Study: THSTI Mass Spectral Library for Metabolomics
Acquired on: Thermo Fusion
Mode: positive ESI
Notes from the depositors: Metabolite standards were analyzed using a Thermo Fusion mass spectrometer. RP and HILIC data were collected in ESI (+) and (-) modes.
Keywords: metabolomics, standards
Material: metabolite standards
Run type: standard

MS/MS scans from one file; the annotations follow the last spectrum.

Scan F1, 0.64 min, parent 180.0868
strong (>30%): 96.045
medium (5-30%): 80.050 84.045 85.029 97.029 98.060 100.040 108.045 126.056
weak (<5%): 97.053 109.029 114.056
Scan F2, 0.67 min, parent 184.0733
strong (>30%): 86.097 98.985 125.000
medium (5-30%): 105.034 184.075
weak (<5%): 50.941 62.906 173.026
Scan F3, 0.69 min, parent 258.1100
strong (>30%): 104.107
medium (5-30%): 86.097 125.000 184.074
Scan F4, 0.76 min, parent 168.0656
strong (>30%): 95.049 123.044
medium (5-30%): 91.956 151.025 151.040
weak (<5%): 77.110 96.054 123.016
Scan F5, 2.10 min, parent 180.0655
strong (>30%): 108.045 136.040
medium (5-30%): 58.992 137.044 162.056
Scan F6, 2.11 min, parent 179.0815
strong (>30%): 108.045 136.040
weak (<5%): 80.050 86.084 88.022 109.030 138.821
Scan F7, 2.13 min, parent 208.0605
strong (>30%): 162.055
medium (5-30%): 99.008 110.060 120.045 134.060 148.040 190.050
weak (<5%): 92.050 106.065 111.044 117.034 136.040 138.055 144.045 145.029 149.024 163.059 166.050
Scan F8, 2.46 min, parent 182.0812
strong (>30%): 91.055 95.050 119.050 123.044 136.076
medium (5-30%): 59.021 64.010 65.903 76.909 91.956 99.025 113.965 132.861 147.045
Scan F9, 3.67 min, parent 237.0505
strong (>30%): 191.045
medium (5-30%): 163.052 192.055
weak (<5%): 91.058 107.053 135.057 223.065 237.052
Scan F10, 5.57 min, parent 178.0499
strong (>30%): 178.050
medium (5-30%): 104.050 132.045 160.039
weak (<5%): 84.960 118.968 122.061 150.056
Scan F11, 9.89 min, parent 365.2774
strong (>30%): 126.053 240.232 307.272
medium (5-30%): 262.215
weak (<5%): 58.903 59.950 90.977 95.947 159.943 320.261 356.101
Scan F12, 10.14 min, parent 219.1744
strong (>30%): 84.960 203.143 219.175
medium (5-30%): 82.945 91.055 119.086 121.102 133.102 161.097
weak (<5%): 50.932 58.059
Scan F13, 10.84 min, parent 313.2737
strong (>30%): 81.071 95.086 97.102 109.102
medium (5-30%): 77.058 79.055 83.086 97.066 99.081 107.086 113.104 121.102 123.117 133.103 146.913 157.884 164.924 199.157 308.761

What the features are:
F1 (180.0868): The ion is C6H14NO5+.
Peaks: 126.056: C6H8NO2+ loss of 3 H2O; 108.045: C6H6NO+ loss of H8O4; 100.040: C4H6NO2+ loss of C2H8O3; 98.060: C5H8NO+ loss of CH6O4; 97.029: C5H5O2+ loss of CH9NO3; 96.045: C5H6NO+ loss of CH8O4; 85.029: C4H5O2+ loss of C2H9NO3; 84.045: C4H6NO+ loss of C2H8O4; 80.050: C5H6N+
F2 (184.0733): [M]+ of C5H15NO4P: Phosphocholine, C[N+](C)(C)CCOP(=O)([O-])O. (p = 0.95).
Peaks: 184.075: C5H15NO4P+ (precursor); 125.000: C2H6O4P+ loss of C3H9N; 98.985: H4O4P+ loss of C5H11N; 86.097: C5H12N+ loss of H3PO4
Chance of each structure for C5H14NO4P [M]+: 0.95 Phosphocholine, C[N+](C)(C)CCOP(=O)([O-])O; 0.05 not listed
F3 (258.1100): Level 2: Glycero-3-phosphocholine | C8H20NO6P | [M+H]+ | C[N+](C)(C)CCOP(=O)([O-])OCC(O)CO.
Peaks: 184.074: C5H15NO4P+ loss of C3H6O2; 125.000: C2H6O4P+; 104.107: C5H14NO+; 86.097: C5H12N+
F4 (168.0656): The ion is C8H10NO3+.
Peaks: 151.040: C8H7O3+ loss of NH3; 123.044: C7H7O2+ loss of CH3NO; 95.049: C6H7O+ loss of C2H3NO2
F5 (180.0655): Ion C9H10NO3+, likely [M+H]+ of C9H9NO3; structure open.
Peaks: 162.056: C9H8NO2+ loss of H2O; 136.040: C7H6NO2+ loss of C2H4O; 108.045: C6H6NO+ loss of C3H4O2
F6 (179.0815): The ion is C9H11N2O2+.
Peaks: 136.040: C7H6NO2+ loss of C2H5N; 108.045: C6H6NO+ loss of C3H5NO; 80.050: C5H6N+ loss of C4H5NO2
F7 (208.0605): The ion is C10H10NO4+. (p = 1.00).
Peaks: 190.050: C10H8NO3+ loss of H2O; 162.055: C9H8NO2+ loss of CH2O2; 148.040: C8H6NO2+ loss of C2H4O2; 145.029: C9H5O2+ loss of CH5NO2; 134.060: C8H8NO+ loss of C2H2O3; 120.045: C7H6NO+ loss of C3H4O3; 110.060: C6H8NO+ loss of C4H2O3; 99.008: C4H3O3+
F8 (182.0812): C9H11NO3, seen as [M+H]+. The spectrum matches Tyrosine, NC(Cc1ccc(O)cc1)C(=O)O (MSI level 2).
Peaks: 147.045: C9H7O2+ loss of H2O + NH3; 136.076: C8H10NO+ tyrosine immonium; 123.044: C7H7O2+ loss of C2H5NO; 119.050: C8H7O+ loss of CH5NO2; 95.050: C6H7O+ (*c1ccc(O)cc1); 91.055: C7H7+ benzyl/tropylium
F9 (237.0505): Ion C10H9N2O5+, likely [M+H]+ of C10H8N2O5; structure open.
Peaks: 237.052: C10H9N2O5+ (precursor); 192.055: C9H8N2O3+•; 191.045: C9H7N2O3+ loss of CH2O2; 163.052: C8H7N2O2+ loss of C2H2O3
F10 (178.0499): Ion C9H8NO3+, likely [M+H]+ of C9H7NO3; structure open.
Peaks: 178.050: C9H8NO3+ (precursor); 160.039: C9H6NO2+ loss of H2O; 150.056: C8H8NO2+ loss of CO; 132.045: C8H6NO+ loss of CH2O2; 122.061: C7H8NO+ loss of C2O2; 104.050: C7H6N+ loss of C2H2O3
Chance of each structure for C9H7NO3 [M+H]+: 0.22 2,3,4-Quinolinetriol, Oc1nc2ccccc2c(O)c1O; 0.78 not listed
F11 (365.2774): [M+Na]+ of C19H38N2O3: Lauramidopropyl betaine, CCCCCCCCCCCC(=O)NCCC[N+](C)(C)CC(=O)[O-], or an isomer much like it. (p = 0.93).
Peaks: 307.272: C17H36N2NaO+ loss of C2H2O2; 262.215: C15H29NNaO+; 240.232: C15H30NO+; 126.053: C4H9NNaO2+
Chance of each structure for C19H38N2O3 [M+Na]+: 0.93 Lauramidopropyl betaine, CCCCCCCCCCCC(=O)NCCC[N+](C)(C)CC(=O)[O-]; 0.07 not listed
F12 (219.1744): The ion is C15H23O+.
Peaks: 219.175: C15H23O+ (precursor); 203.143: C14H19O+ loss of CH4; 161.097: C11H13O+ loss of C4H10; 133.102: C10H13+ loss of C5H10O; 121.102: C9H13+ loss of C6H10O; 119.086: C9H11+; 91.055: C7H7+
Chance of each structure for C15H22O [M+H]+: 0.11 2-[1-methyl-2,4-bis(prop-1-en-2-yl)cyclohexyl]ethenone, C=C(C)C1CCC(C)(C=C=O)C(C(=C)C)C1; 0.89 not listed
F13 (313.2737): The ion is C19H37O3+.
Peaks: 123.117: C9H15+; 121.102: C9H13+; 109.102: C8H13+; 107.086: C8H11+; 99.081: C6H11O+; 97.102: C7H13+; 97.066: C6H9O+; 95.086: C7H11+; 83.086: C6H11+; 81.071: C6H9+; 79.055: C6H7+
